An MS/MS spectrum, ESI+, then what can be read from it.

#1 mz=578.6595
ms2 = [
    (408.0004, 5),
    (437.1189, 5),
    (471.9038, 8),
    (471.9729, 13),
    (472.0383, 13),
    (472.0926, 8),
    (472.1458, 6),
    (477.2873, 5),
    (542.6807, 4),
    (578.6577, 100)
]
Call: Not annotated. Eluted at 80.5 min.

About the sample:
Species: Streptomyces coelicolor
Acquired on: Diones UltiMate 3000
Preparation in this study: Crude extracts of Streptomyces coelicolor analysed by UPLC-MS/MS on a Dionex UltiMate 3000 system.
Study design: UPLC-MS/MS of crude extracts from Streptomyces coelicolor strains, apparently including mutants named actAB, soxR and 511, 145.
Data set: Streptomyces data August 2019
Tags: Streptomyces
